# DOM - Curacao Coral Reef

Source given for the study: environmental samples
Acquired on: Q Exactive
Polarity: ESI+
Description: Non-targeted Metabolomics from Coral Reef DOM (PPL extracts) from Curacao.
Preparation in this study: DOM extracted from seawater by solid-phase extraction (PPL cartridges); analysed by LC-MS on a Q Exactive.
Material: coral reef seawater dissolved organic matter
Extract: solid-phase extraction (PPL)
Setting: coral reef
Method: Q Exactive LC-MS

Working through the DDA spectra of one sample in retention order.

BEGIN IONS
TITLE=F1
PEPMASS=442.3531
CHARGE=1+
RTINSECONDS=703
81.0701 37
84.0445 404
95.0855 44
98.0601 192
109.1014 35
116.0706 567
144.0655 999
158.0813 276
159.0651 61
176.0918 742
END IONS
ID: Ion C25H48NO5+, likely [M+H]+ of C25H47NO5; structure open. Likely class: Carboxylic acids and derivatives. Estimated probability 1.00.
Possible structures for C25H47NO5 [M+H]+ (probability): 46% dimethyl (2S)-2-(octadecanoylamino)pentanedioate, CCCCCCCCCCCCCCCCCC(=O)NC(CCC(=O)OC)C(=O)OC | 54% none of these

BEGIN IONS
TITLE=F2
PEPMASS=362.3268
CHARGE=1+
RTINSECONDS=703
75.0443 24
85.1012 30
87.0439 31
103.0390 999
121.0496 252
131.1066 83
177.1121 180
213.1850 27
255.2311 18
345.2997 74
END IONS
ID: Ion C20H44NO4+, likely [M+NH4]+ of C20H40O4; structure open. Estimated probability 0.97.
Possible structures for C20H40O4 [M+NH4]+ (probability): 11% CCCCCCCCCCCCOC(=O)COCCOCCCC (in silico) | 89% none of these

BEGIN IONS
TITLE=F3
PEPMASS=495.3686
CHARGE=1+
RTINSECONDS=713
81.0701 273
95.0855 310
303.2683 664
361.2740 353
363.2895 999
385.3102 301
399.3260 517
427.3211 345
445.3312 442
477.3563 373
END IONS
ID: Ion C29H51O6+, likely [M+H]+ of C29H50O6; structure open. Estimated probability 0.95.

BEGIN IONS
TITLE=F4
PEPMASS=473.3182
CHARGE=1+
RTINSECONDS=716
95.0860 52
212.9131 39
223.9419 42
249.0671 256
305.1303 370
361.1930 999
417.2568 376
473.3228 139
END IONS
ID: Ion C29H46O3P+, likely [M+H]+ of C29H45O3P; structure open. Estimated probability 0.92.
Possible structures for C29H45O3P [M+H]+ (probability): 25% CC(C)(C)c1ccc(OP(C)(=O)Oc2ccc(C(C)(C)C)cc2C(C)(C)C)c(C(C)(C)C)c1 | 14% bis(2,4-ditert-butylphenyl) methyl phosphite, COP(Oc1ccc(C(C)(C)C)cc1C(C)(C)C)Oc1ccc(C(C)(C)C)cc1C(C)(C)C | 11% Cc1cc(C(C)(C)C)c(OP(O)Oc2ccc(C(C)(C)C)cc2C(C)(C)C)c(C(C)(C)C)c1 | 50% none of these

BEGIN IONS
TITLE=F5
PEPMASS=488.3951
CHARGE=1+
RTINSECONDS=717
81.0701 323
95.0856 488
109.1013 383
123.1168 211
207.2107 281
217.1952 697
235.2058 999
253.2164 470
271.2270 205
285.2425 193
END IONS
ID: Ion C27H54NO6+, likely [M+NH4]+ of C27H50O6; structure open. Estimated probability 0.95.

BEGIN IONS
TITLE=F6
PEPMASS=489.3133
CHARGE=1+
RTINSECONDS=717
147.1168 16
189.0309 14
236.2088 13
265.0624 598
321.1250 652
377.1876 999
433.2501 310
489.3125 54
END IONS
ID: Ion C29H46O4P+, likely [M+H]+ of C29H45O4P; structure open. Estimated probability 0.95.
Possible structures for C29H45O4P [M+H]+ (probability): 30% bis(2,4-ditert-butylphenyl) methyl phosphate, COP(=O)(Oc1ccc(C(C)(C)C)cc1C(C)(C)C)Oc1ccc(C(C)(C)C)cc1C(C)(C)C | 8% Cc1cc(C(C)(C)C)c(OP(=O)(O)Oc2ccc(C(C)(C)C)cc2C(C)(C)C)c(C(C)(C)C)c1 (in silico) | 62% none of these

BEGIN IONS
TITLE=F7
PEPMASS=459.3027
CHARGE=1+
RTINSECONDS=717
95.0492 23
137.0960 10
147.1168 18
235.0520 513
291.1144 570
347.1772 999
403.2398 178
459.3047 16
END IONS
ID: Ion C28H44O3P+, likely [M+H]+ of C28H43O3P; structure open. Likely class: Benzene and substituted derivatives. Estimated probability 0.90.
Possible structures for C28H43O3P [M+H]+ (probability): 49% bis(2,4-ditert-butylphenyl) hydrogen phosphite, CC(C)(C)c1ccc(OP(O)Oc2ccc(C(C)(C)C)cc2C(C)(C)C)c(C(C)(C)C)c1 | 3% bis(3,5-ditert-butylphenyl) hydrogen phosphite, CC(C)(C)c1cc(OP(O)Oc2cc(C(C)(C)C)cc(C(C)(C)C)c2)cc(C(C)(C)C)c1 | 3% bis(3,4-ditert-butylphenyl) hydrogen phosphite, CC(C)(C)c1ccc(OP(O)Oc2ccc(C(C)(C)C)c(C(C)(C)C)c2)cc1C(C)(C)C | 45% none of these

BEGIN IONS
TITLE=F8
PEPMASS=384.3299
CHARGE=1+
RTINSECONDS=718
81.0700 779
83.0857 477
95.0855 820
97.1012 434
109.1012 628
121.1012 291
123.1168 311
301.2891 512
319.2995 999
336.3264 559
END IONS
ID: Ion C23H46NOS+, likely [M+H]+ of C23H45NOS; structure open. Estimated probability 0.85.

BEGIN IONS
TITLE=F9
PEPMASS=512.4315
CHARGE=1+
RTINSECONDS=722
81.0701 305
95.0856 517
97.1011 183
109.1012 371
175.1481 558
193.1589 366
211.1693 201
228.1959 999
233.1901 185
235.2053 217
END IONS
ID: Tentative composition C30H58NO5+. Estimated probability 0.88.

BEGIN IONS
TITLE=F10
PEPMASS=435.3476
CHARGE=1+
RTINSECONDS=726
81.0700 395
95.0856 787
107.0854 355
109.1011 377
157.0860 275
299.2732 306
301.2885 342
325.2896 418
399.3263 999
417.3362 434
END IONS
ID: The ion is C27H47O4+. Estimated probability 1.00.

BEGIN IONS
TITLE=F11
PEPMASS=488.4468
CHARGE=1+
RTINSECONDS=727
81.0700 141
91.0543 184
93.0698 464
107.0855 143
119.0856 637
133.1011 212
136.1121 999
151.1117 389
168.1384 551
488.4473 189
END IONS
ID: Tentative composition C32H58NO2+. Estimated probability 0.69.

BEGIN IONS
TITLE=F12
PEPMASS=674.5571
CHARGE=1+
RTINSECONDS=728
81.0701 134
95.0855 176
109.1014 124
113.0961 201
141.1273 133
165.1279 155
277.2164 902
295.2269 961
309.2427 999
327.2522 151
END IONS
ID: The ion is C38H76NO8+. Estimated probability 0.97.

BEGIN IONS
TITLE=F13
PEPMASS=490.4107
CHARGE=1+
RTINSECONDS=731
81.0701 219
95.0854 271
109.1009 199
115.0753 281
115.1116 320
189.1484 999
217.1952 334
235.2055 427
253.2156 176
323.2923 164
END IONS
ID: Ion C27H56NO6+, likely [M+NH4]+ of C27H52O6; structure open. Estimated probability 0.98.

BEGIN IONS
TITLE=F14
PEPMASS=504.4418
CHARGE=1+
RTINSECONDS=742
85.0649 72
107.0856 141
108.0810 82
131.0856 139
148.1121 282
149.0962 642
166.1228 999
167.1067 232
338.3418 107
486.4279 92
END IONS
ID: The ion is C32H58NO3+. Estimated probability 0.98.

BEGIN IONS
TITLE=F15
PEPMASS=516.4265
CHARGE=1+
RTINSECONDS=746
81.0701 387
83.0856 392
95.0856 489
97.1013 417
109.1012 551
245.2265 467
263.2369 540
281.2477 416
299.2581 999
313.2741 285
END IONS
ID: Ion C29H58NO6+, likely [M+NH4]+ of C29H54O6; structure open. Estimated probability 0.97.

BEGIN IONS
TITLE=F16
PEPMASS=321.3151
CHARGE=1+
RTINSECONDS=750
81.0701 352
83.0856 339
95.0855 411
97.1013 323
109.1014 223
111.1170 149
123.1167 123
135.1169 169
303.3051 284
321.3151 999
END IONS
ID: The ion is C22H41O+. Possibly formed in the source. Estimated probability 1.00.

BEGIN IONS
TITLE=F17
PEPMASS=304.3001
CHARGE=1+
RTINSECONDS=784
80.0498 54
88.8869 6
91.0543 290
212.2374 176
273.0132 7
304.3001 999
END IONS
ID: The ion is C21H38N+. Likely class: Benzene and substituted derivatives. Estimated probability 1.00.
